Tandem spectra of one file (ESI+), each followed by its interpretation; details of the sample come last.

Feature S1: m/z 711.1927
(301.072 75) = C16H13O6+, (291.086 259) = C15H15O6+, (289.070 134) = C15H13O6+, (287.056 134) = C15H11O6+, (275.056 141) = C14H11O6+, (259.060 73) = C14H11O5+, (247.061 250) = C13H11O5+, (243.067 67), (163.040 467) = C9H7O3+, (147.878 57), (139.039 568) = C7H7O3+, (135.045 124) = C8H7O2+, (127.039 999) = C6H7O3+, (123.044 270) = C7H7O2+, (82.980 53), (81.030 54).
Which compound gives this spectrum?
The ion is C35H35O16+. Class: Flavonoids. (p = 0.99). RT 1.7 min.

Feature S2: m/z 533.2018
(385.167 81) = C22H25O6+, (383.150 145) = C22H23O6+, (231.102 217) = C14H15O3+, (217.086 426) = C13H13O3+, (215.070 79) = C13H11O3+, (199.076 83) = C13H11O2+, (187.075 66) = C12H11O2+, (181.086 85) = C10H13O3+, (167.071 999) = C9H11O3+, (107.050 117) = C7H7O+, (73.029 134) = C3H5O2+.
Identity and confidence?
The ion is C27H33O11+. (p = 0.99). RT 2.5 min.

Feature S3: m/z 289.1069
(289.106 812) = C16H17O5+ (precursor), (261.113 999) = C15H17O4+ loss of CO, (257.081 95) = C15H13O4+ loss of CH4O, (246.090 96), (219.102 119) = C13H15O3+ loss of C3H2O2, (219.066 123) = C12H11O4+ loss of C4H6O, (211.077 135) = C14H11O2+ loss of C2H6O3, (201.091 163) = C13H13O2+ loss of C3H4O3, (185.097 106) = C13H13O+, (183.080 170) = C13H11O+, (180.079 159) = C10H12O3+•, (165.071 82) = C13H9+, (151.039 82) = C8H7O3+, (139.039 85) = C7H7O3+, (135.045 130) = C8H7O2+, (127.039 97) = C6H7O3+, (81.034 107) = C5H5O+, (70.066 104).
Which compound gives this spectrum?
Level 4: C16H17O5+. RT 2.4 min.

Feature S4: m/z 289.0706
(289.071 169) = C15H13O6+ (precursor), (245.045 73) = C13H9O5+ loss of C2H4O, (205.050 81) = C11H9O4+ loss of C4H4O2, (163.039 390) = C9H7O3+, (151.039 128) = C8H7O3+, (139.039 421) = C7H7O3+, (137.023 104) = C7H5O3+, (135.044 176) = C8H7O2+, (123.044 999) = C7H7O2+, (111.044 68) = C6H7O2+.
Which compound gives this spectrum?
Ion C15H13O6+, likely [M+H]+ of C15H12O6; structure open. (p = 0.91). RT 1.8 min.

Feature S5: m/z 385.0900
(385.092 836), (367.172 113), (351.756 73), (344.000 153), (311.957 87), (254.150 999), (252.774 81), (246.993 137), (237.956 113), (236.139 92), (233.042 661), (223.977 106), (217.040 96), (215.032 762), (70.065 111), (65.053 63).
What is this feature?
Unassigned. RT 1.9 min.

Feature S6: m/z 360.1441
(360.145 186) = C19H22NO6+ (precursor), (325.107 66) = C19H17O5+ loss of H2O + NH3, (209.101 45), (208.097 999) = C11H14NO3+, (191.071 381) = C11H11O3+, (190.087 109) = C11H12NO2+, (165.055 66) = C9H9O3+, (147.045 48) = C9H7O2+, (123.044 144) = C7H7O2+, (87.044 42) = C4H7O2+, (70.066 40) = C4H8N+.
What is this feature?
The ion is C19H22NO6+. Class: Flavonoids. (p = 0.99). RT 2.2 min.

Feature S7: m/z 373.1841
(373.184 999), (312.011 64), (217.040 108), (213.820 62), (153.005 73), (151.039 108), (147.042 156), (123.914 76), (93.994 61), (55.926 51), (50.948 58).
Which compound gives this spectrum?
No annotation. RT 1.9 min.

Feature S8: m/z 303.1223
(193.050 42), (181.050 59), (165.055 56), (151.039 293) = C8H7O3+, (147.044 65) = C9H7O2+, (139.039 72) = C7H7O3+, (137.060 999) = C8H9O2+, (123.044 135).
What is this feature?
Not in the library, but it fragments like 5-[6-(3-hydroxy-4-methoxyphenyl)-1,3,3a,4,6,6a-hexahydrofuro[3,4-c]furan-3-yl]-2-methoxyphenol (COc1ccc(C2OCC3C(c4ccc(OC)c(O)c4)OCC23)cc1O) offset by -56.0262 = -C3H4O. Formula C17H18O5, [M+H]+. The link is tentative. RT 1.9 min.

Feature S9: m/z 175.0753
(175.076 999) = C11H11O2+ (precursor), (157.102 52), (150.970 46), (147.117 112), (147.081 145) = C10H11O+ loss of CO, (133.101 47), (133.065 57) = C9H9O+ loss of C2H2O, (132.959 289), (131.086 104) = C10H11+ loss of CO2, (129.070 142) = C10H9+ loss of CH2O2, (119.086 489) = C9H11+ loss of C2O2, (117.070 40) = C9H9+ loss of C2H2O2, (116.062 40), (105.070 111) = C8H9+ loss of C3H2O2, (91.054 304) = C7H7+ loss of C4H4O2, (85.028 39) = C4H5O2+ loss of C7H6, (70.066 38), (56.965 61).
Annotation?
The ion is C11H11O2+. Class: Coumarins and derivatives. (p = 1.00). RT 1.6 min.

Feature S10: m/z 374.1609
(304.090 48), (303.086 486) = C16H15O6+ loss of C4H9N, (181.050 43) = C9H9O4+, (151.039 337) = C8H7O3+, (139.039 63) = C7H7O3+, (123.044 118) = C7H7O2+, (72.081 999) = C4H10N+.
Identity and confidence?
Ion C20H24NO6+, likely [M+H]+ of C20H23NO6; structure open. Class: Flavonoids. (p = 0.97). RT 2.1 min.

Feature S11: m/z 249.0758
(249.076 999) = C13H13O5+ (precursor), (231.066 257) = C13H11O4+ loss of H2O, (217.050 219) = C12H9O4+ loss of CH4O, (203.071 131) = C12H11O3+ loss of CH2O2, (199.040 125), (191.070 136) = C11H11O3+ loss of C2H2O2, (189.091 104), (189.055 121) = C11H9O3+ loss of C2H4O2, (187.076 107) = C12H11O2+ loss of CH2O3, (177.055 280) = C10H9O3+ loss of C3H4O2, (171.045 98) = C11H7O2+ loss of C2H6O3, (167.035 150) = C8H7O4+ loss of C5H6O, (161.060 144) = C10H9O2+ loss of C3H4O3, (159.080 144) = C11H11O+ loss of C2H2O4, (147.045 124) = C9H7O2+, (139.039 528) = C7H7O3+, (131.086 95) = C10H11+, (111.044 241) = C6H7O2+.
What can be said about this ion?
The ion is C13H13O5+. (p = 0.99). RT 2.1 min.

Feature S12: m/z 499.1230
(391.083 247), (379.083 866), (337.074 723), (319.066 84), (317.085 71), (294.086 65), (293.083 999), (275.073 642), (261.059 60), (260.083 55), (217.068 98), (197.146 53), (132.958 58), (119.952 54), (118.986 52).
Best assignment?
Not annotated. RT 1.5 min.

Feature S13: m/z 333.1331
(327.884 69), (275.111 98), (179.825 83), (167.070 999) = C9H11O3+, (137.060 711) = C8H9O2+, (123.044 77) = C7H7O2+, (101.107 57).
Which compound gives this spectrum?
The ion is C18H21O6+. (p = 1.00). RT 1.9 min.

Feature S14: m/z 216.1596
(216.160 236) = C11H22NO3+ (precursor), (199.152 49), (198.149 999) = C11H20NO2+ loss of H2O, (130.123 132), (98.060 101) = C5H8NO+, (95.086 99) = C7H11+, (87.044 316) = C4H7O2+, (86.060 506) = C4H8NO+.
Best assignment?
Level 3: related to the [M+H]+ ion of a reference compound, CCCCCC(O)C=CCNCCCC(=O)O, with -C2H4 (-28.0313 Da). Likely C11H21NO3, observed as [M+H]+. The formula is firmer than the structure. RT 2.2 min.

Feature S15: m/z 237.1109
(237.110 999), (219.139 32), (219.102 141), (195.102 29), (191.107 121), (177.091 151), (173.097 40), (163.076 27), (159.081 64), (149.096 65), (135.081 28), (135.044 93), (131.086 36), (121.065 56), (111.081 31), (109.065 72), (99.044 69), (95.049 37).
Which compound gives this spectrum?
Unknown. RT 2.3 min.

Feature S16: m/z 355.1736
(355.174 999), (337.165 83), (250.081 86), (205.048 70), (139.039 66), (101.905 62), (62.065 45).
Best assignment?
Unknown. RT 1.7 min.

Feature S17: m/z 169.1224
(169.123 79) = C10H17O2+ (precursor), (141.055 125), (99.044 999) = C5H7O2+ loss of C5H10, (71.050 217) = C4H7O+ loss of C6H10O.
What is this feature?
The ion is C10H17O2+. (p = 1.00). RT 2.3 min.

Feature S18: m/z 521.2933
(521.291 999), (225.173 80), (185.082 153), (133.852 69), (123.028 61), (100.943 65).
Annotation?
No annotation. RT 2.0 min.

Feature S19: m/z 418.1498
(304.091 63), (303.087 999) = C16H15O6+, (193.049 55) = C10H9O4+, (181.050 89) = C9H9O4+, (165.055 79) = C9H9O3+, (151.039 692) = C8H7O3+, (139.039 85) = C7H7O3+, (123.044 160) = C7H7O2+, (116.071 470) = C5H10NO2+, (70.066 117) = C4H8N+.
What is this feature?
Ion C21H24NO8+, likely [M+H]+ of C21H23NO8; structure open. Class: Flavonoids. (p = 0.98). RT 2.2 min.
Structure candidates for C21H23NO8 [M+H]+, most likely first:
O=C(O)C1CCCN1Cc1c(O)cc(O)c2c1OC(c1ccc(O)c(O)c1)C(O)C2 (in silico) (17%)
something else (83%)

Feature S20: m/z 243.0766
(243.077 999) = C13H11N2O3+ (precursor), (216.086 43), (215.082 975) = C12H11N2O2+ loss of CO, (197.071 44) = C12H9N2O+ loss of CH2O2, (193.139 45), (123.081 96), (109.065 41), (102.092 41), (95.086 47).
What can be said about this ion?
Ion C13H11N2O3+, likely [M+H]+ of C13H10N2O3; structure open. (p = 0.93). RT 1.9 min.

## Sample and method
Species: Homo sapiens
Acquired on: Q Exactive
Preparation in this study: Swabs extracted with 100% water, 50% or 90% ethanol, or 50% or 90% methanol; C18 reversed-phase UHPLC, Q Exactive, positive mode LC-MS/MS.
Run details: swab type: S2; method: C18 RP-UHPLC Q Exactive positive; extract: 90% methanol; material: feces
Project: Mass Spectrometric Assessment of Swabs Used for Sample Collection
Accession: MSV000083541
